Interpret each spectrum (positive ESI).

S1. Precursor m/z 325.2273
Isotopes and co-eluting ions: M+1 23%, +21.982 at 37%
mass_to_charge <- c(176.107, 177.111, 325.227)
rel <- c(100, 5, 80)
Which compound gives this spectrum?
The ion is C21H29N2O+. Observed at 464 s. CE 40.
Fragment ions: 176.107 = C11H14NO+; 325.227 = precursor

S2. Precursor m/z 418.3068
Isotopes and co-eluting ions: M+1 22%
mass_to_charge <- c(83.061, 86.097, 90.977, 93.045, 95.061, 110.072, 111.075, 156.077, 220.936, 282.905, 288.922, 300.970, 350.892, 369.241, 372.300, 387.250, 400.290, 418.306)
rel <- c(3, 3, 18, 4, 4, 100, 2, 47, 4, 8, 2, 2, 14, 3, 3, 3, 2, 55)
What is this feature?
Ion C24H40N3O3+, likely [M+H]+ of C24H39N3O3; structure open. Observed at 465 s. CE 40.
Fragment ions: 93.045 = C5H5N2+; 95.061 = C5H7N2+; 110.072 = C5H8N3+; 156.077 = C6H10N3O2+; 418.306 = precursor

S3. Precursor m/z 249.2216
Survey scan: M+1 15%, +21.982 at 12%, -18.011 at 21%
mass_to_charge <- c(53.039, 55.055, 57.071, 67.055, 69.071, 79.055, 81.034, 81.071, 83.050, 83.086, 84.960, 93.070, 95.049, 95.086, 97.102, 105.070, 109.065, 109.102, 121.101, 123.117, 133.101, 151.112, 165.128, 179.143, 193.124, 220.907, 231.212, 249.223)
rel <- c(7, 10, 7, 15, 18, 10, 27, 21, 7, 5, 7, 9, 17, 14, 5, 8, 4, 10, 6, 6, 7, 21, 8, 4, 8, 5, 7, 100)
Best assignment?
The ion is C17H29O+. Observed at 473 s. CE 40.
Fragment ions: 53.039 = C4H5+; 55.055 = C4H7+; 57.071 = C4H9+; 67.055 = C5H7+; 69.071 = C5H9+; 79.055 = C6H7+; 81.034 = C5H5O+; 81.071 = C6H9+; 83.050 = C5H7O+; 83.086 = C6H11+; 93.070 = C7H9+; 95.049 = C6H7O+; 95.086 = C7H11+; 97.102 = C7H13+; 105.070 = C8H9+; 109.065 = C7H9O+; 109.102 = C8H13+; 121.101 = C9H13+; 123.117 = C9H15+; 133.101 = C10H13+; 151.112 = C10H15O+ loss of C7H14; 165.128 = C11H17O+ loss of C6H12; 179.143 = C12H19O+ loss of C5H10; 231.212 = C17H27+ loss of H2O; 249.223 = precursor

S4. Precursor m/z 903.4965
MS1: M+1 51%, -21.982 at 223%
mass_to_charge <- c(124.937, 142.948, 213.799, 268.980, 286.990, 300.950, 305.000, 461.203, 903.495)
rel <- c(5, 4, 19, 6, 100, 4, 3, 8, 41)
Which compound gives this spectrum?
Not annotated. Observed at 474 s. CE 40.

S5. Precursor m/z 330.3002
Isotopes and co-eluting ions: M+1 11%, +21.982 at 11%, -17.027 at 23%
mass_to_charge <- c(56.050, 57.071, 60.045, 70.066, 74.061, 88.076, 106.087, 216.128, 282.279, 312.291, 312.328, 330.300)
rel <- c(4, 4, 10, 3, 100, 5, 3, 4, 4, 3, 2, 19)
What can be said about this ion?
The ion is C19H40NO3+. Observed at 476 s. CE 40.
Fragment ions: 56.050 = C3H6N+; 60.045 = C2H6NO+; 74.061 = C3H8NO+; 88.076 = C4H10NO+; 330.300 = precursor

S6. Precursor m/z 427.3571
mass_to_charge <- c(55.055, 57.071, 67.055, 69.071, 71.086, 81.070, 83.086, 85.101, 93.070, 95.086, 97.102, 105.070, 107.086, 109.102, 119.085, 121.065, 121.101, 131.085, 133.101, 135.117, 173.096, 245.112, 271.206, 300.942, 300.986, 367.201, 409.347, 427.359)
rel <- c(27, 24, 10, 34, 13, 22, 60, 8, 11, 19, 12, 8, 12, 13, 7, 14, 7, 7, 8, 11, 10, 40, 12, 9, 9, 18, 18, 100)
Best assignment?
Ion C29H47O2+, likely [M+H]+ of C29H46O2; structure open. Likely class: Steroids and steroid derivatives. Observed at 477 s. CE 40.
Fragment ions: 55.055 = C4H7+; 57.071 = C4H9+; 67.055 = C5H7+; 69.071 = C5H9+; 71.086 = C5H11+; 81.070 = C6H9+; 83.086 = C6H11+; 85.101 = C6H13+; 93.070 = C7H9+; 95.086 = C7H11+; 97.102 = C7H13+; 105.070 = C8H9+; 107.086 = C8H11+; 109.102 = C8H13+; 119.085 = C9H11+; 121.065 = C8H9O+; 121.101 = C9H13+; 131.085 = C10H11+; 133.101 = C10H13+; 135.117 = C10H15+; 173.096 = C12H13O+; 271.206 = C19H27O+; 409.347 = C29H45O+ loss of H2O; 427.359 = precursor
Candidates for C29H46O2 [M+H]+, with the chance of each: 10% 6-Hydroxystigmasta-4,22-dien-3-one, CCC(C=CC(C)C1CCC2C3CC(O)C4=CC(=O)CCC4(C)C3CCC12C)C(C)C; 10% 7-Oxostigmasterol, CCC(C=CC(C)C1CCC2C3C(=O)C=C4CC(O)CCC4(C)C3CCC12C)C(C)C; 7% CCC(C=CC(C)C1CCC2C3CC(=O)C4CC5OC5CC4(C)C3CCC12C)C(C)C; 4% CCC(C=CC(C)C1CCC2C3CC=C4CC(O)CC(=O)C4(C)C3CCC12C)C(C)C; 69% something else

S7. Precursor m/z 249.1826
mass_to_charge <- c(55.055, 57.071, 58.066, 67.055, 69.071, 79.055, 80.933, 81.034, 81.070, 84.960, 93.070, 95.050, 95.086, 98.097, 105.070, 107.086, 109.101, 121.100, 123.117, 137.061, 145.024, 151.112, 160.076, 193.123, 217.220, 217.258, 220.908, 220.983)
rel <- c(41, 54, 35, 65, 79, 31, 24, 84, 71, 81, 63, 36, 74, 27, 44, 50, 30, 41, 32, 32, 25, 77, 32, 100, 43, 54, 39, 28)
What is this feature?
The ion is C16H25O2+. Observed at 478 s. CE 40.
Fragment ions: 55.055 = C4H7+; 57.071 = C4H9+; 67.055 = C5H7+; 69.071 = C5H9+; 79.055 = C6H7+; 81.034 = C5H5O+; 81.070 = C6H9+; 93.070 = C7H9+; 95.050 = C6H7O+; 95.086 = C7H11+; 105.070 = C8H9+; 107.086 = C8H11+; 109.101 = C8H13+; 123.117 = C9H15+; 137.061 = C8H9O2+; 151.112 = C10H15O+ loss of C6H10O; 193.123 = C12H17O2+ loss of C4H8

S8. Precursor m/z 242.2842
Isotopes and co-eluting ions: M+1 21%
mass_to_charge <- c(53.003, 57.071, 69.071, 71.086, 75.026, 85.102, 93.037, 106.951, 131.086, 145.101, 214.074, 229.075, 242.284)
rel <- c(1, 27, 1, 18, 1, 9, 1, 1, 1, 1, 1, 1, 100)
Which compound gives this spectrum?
The ion is C16H36N+. Observed at 478 s. CE 40.
Fragment ions: 57.071 = C4H9+; 71.086 = C5H11+; 85.102 = C6H13+; 242.284 = precursor

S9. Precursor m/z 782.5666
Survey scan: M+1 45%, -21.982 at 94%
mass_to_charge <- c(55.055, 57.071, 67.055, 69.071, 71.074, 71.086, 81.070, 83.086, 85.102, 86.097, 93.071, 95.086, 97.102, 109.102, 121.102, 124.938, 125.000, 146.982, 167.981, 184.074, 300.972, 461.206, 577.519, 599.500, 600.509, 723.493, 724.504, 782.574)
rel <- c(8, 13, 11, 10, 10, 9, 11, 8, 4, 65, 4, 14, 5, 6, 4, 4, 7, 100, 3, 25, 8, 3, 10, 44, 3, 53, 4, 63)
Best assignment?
Ion formula probably C42H82NNaO8P+. Likely class: Glycerophospholipids. Observed at 481 s. CE 40.
Fragment ions: 55.055 = C4H7+; 57.071 = C4H9+; 67.055 = C5H7+; 69.071 = C5H9+; 71.086 = C5H11+; 81.070 = C6H9+; 83.086 = C6H11+; 86.097 = C5H12N+; 93.071 = C7H9+; 95.086 = C7H11+; 97.102 = C7H13+; 109.102 = C8H13+; 146.982 = C2H5NaO4P+; 723.493 = C39H73NaO8P+ loss of C3H9N; 782.574 = precursor

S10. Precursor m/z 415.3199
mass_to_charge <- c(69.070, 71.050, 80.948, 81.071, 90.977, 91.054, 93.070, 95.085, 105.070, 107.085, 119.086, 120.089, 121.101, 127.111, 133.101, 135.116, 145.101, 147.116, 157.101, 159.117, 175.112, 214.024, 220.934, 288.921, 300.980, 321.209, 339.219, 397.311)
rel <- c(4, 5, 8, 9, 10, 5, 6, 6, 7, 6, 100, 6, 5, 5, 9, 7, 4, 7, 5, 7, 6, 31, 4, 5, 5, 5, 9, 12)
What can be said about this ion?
The ion is C27H43O3+. Observed at 482 s. CE 40.
Fragment ions: 69.070 = C5H9+; 71.050 = C4H7O+; 81.071 = C6H9+; 91.054 = C7H7+; 93.070 = C7H9+; 95.085 = C7H11+; 105.070 = C8H9+; 107.085 = C8H11+; 119.086 = C9H11+; 121.101 = C9H13+; 133.101 = C10H13+; 145.101 = C11H13+; 147.116 = C11H15+; 157.101 = C12H13+; 159.117 = C12H15+; 175.112 = C12H15O+; 397.311 = C27H41O2+ loss of H2O

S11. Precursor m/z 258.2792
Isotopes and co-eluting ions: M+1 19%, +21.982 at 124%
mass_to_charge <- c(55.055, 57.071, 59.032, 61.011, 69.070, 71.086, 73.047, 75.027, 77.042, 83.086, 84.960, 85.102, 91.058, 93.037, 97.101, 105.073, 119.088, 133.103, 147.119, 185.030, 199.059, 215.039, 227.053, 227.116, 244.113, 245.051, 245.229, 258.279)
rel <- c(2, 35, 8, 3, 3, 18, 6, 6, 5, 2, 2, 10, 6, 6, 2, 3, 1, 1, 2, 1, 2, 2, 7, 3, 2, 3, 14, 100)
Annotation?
The ion is C16H36NO+. Observed at 484 s. CE 40.
Fragment ions: 55.055 = C4H7+; 57.071 = C4H9+; 69.070 = C5H9+; 71.086 = C5H11+; 83.086 = C6H11+; 85.102 = C6H13+; 97.101 = C7H13+; 258.279 = precursor

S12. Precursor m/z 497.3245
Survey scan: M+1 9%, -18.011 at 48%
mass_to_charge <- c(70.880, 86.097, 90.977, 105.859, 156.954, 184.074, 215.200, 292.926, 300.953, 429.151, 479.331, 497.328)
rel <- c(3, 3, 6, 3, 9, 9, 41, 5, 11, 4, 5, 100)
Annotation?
Not annotated. Observed at 485 s. CE 40.

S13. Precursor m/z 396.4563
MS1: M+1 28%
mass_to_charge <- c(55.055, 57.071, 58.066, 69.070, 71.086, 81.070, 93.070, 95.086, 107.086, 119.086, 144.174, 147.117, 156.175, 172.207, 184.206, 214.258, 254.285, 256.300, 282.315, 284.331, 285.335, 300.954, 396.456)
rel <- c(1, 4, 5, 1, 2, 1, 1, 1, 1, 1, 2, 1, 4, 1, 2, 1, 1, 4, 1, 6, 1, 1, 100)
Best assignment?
Ion C27H58N+, likely [M]+ of C27H58N; structure open. Observed at 487 s. CE 40.
Fragment ions: 55.055 = C4H7+; 57.071 = C4H9+; 58.066 = C3H8N+; 69.070 = C5H9+; 71.086 = C5H11+; 144.174 = C9H22N+; 156.175 = C10H22N+; 172.207 = C11H26N+; 184.206 = C12H26N+; 254.285 = C17H36N+; 256.300 = C17H38N+; 282.315 = C19H40N+; 284.331 = C19H42N+; 396.456 = precursor
Candidates for C27H58N [M]+, with the chance of each: 44% decyl-methyl-dioctylazanium, CCCCCCCCCC[N+](C)(CCCCCCCC)CCCCCCCC; 56% something else

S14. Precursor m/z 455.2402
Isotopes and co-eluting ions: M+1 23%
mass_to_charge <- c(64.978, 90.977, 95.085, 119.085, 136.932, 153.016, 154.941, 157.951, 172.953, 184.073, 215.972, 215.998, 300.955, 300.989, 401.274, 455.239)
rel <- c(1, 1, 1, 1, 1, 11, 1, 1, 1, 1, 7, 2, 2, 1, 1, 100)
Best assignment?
Not annotated. Observed at 487 s. CE 40.

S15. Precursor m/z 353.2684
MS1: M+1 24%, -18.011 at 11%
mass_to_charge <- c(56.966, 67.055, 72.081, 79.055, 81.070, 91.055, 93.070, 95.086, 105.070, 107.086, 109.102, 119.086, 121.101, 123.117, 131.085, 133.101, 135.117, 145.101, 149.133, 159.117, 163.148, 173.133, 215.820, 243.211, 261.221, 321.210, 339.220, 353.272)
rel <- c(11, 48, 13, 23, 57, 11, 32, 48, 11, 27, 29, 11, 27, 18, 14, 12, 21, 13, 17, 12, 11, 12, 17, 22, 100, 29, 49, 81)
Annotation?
Lipid MG 18:3 (C21H36O4, [M+H]+), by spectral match. Observed at 490 s. CE 40.
Fragment ions: 67.055 = C5H7+; 79.055 = C6H7+; 81.070 = C6H9+; 91.055 = C7H7+; 93.070 = C7H9+; 95.086 = C7H11+; 105.070 = C8H9+; 107.086 = C8H11+; 109.102 = C8H13+; 119.086 = C9H11+; 121.101 = C9H13+; 123.117 = C9H15+; 131.085 = C10H11+; 133.101 = C10H13+; 135.117 = C10H15+; 145.101 = C11H13+; 149.133 = C11H17+; 159.117 = C12H15+; 163.148 = C12H19+; 173.133 = C13H17+; 243.211 = C18H27+; 261.221 = C18H29O+ loss of C3H8O3; 353.272 = precursor

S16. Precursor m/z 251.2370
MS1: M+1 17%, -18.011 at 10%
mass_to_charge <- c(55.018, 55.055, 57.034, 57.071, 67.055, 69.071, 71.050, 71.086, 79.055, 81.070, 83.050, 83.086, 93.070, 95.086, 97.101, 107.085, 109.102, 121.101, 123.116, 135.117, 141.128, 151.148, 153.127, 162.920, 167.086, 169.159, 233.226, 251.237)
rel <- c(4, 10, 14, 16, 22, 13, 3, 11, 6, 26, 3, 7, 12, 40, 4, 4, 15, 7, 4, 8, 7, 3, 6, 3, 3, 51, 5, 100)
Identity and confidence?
Ion C17H31O+, likely [M+H]+ of C17H30O; structure open. Likely class: Organooxygen compounds. Observed at 491 s. CE 40.
Fragment ions: 55.018 = C3H3O+; 55.055 = C4H7+; 57.034 = C3H5O+; 57.071 = C4H9+; 67.055 = C5H7+; 69.071 = C5H9+; 71.050 = C4H7O+; 71.086 = C5H11+; 79.055 = C6H7+; 81.070 = C6H9+; 83.050 = C5H7O+; 83.086 = C6H11+; 93.070 = C7H9+; 95.086 = C7H11+; 97.101 = C7H13+; 107.085 = C8H11+; 109.102 = C8H13+; 121.101 = C9H13+; 123.116 = C9H15+; 135.117 = C10H15+; 141.128 = C9H17O+; 151.148 = C11H19+; 153.127 = C10H17O+ loss of C7H14; 169.159 = C11H21O+ loss of C6H10; 233.226 = C17H29+ loss of H2O; 251.237 = precursor
Candidates for C17H30O [M+H]+, with the chance of each: 11% CCCCCCCCC(=O)C=CC1CCCCC1 (in silico); 89% something else

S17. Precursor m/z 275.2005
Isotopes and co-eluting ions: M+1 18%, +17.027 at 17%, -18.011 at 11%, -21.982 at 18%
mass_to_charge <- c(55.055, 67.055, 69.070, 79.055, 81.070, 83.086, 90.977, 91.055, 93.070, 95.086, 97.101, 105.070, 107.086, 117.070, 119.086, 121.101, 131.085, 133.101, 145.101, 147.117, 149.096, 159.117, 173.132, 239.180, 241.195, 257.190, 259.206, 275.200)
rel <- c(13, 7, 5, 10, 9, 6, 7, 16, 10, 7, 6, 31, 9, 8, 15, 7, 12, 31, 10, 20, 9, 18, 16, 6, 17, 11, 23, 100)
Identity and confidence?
The ion is C18H27O2+. Observed at 492 s. CE 40.
Fragment ions: 55.055 = C4H7+; 67.055 = C5H7+; 69.070 = C5H9+; 79.055 = C6H7+; 81.070 = C6H9+; 83.086 = C6H11+; 91.055 = C7H7+; 93.070 = C7H9+; 95.086 = C7H11+; 97.101 = C7H13+; 105.070 = C8H9+; 107.086 = C8H11+; 117.070 = C9H9+; 119.086 = C9H11+; 121.101 = C9H13+; 131.085 = C10H11+; 133.101 = C10H13+; 145.101 = C11H13+; 147.117 = C11H15+; 149.096 = C10H13O+; 159.117 = C12H15+; 173.132 = C13H17+; 239.180 = C18H23+ loss of 2 H2O; 257.190 = C18H25O+ loss of H2O; 275.200 = precursor

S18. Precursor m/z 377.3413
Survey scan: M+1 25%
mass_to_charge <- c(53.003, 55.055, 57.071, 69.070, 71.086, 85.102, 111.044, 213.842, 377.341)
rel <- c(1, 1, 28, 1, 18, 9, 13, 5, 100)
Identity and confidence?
The ion is C25H45O2+. Observed at 495 s. CE 40.
Fragment ions: 57.071 = C4H9+; 71.086 = C5H11+; 85.102 = C6H13+; 111.044 = C6H7O2+; 377.341 = precursor

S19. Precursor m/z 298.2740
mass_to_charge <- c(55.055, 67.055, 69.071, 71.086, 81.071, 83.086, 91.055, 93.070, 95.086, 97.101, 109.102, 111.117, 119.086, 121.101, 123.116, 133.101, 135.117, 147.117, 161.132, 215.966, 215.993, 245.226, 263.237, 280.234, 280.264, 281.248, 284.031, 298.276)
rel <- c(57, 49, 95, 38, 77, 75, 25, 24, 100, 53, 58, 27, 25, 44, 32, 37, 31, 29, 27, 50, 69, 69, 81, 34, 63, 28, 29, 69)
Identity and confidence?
The ion is C18H36NO2+. Observed at 498 s. CE 40.
Fragment ions: 55.055 = C4H7+; 67.055 = C5H7+; 69.071 = C5H9+; 71.086 = C5H11+; 81.071 = C6H9+; 83.086 = C6H11+; 91.055 = C7H7+; 93.070 = C7H9+; 95.086 = C7H11+; 97.101 = C7H13+; 109.102 = C8H13+; 111.117 = C8H15+; 119.086 = C9H11+; 121.101 = C9H13+; 123.116 = C9H15+; 133.101 = C10H13+; 135.117 = C10H15+; 147.117 = C11H15+; 161.132 = C12H17+; 245.226 = C18H29+ loss of 2 H2O + NH3; 263.237 = C18H31O+ loss of H2O + NH3; 280.264 = C18H34NO+ loss of H2O; 281.248 = C18H33O2+ loss of NH3; 298.276 = precursor

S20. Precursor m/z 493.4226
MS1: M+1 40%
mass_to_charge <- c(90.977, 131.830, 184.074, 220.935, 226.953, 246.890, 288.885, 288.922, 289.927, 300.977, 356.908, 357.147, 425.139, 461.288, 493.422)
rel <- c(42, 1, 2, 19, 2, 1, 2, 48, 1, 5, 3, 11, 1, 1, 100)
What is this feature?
Unknown. Observed at 506 s. CE 40.

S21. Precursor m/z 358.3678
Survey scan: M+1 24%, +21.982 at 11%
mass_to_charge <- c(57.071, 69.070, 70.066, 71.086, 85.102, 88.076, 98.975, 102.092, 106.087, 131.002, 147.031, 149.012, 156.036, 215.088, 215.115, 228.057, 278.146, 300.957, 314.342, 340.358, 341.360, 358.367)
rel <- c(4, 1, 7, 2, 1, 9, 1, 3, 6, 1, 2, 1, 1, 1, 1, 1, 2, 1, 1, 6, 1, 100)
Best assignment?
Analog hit: Lauryldiethanolamine | CCCCCCCCCCCCN(CCO)CCO | [M+H]+ | delta +84.0939 | +C6H12. Ion C22H48NO2+, neutral C22H47NO2. The scaffold is a hypothesis. Observed at 507 s. CE 40.
Fragment ions: 57.071 = C4H9+; 69.070 = C5H9+; 70.066 = C4H8N+; 71.086 = C5H11+; 85.102 = C6H13+; 88.076 = C4H10NO+; 102.092 = C5H12NO+; 106.087 = C4H12NO2+; 314.342 = C20H44NO+ loss of C2H4O; 340.358 = C22H46NO+ loss of H2O; 358.367 = precursor

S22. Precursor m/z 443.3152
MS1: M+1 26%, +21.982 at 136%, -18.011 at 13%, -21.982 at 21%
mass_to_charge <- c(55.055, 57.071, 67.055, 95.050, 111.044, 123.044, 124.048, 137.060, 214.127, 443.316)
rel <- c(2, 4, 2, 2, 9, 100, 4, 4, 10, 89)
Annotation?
The ion is C28H43O4+. Likely class: Phenols. Observed at 507 s. CE 40.
Fragment ions: 111.044 = C6H7O2+; 123.044 = C7H7O2+; 443.316 = precursor

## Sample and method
Organism or sample type: Triticum aestivum
Instrument: Thermo Q Exactive HF-X Orbitrap
This injection: extract: 80% methanol; strain: Zhoumai 22; method: positive polarity, C18; material: grain; cultivar: ZM22; sample source: wheat grains
Title: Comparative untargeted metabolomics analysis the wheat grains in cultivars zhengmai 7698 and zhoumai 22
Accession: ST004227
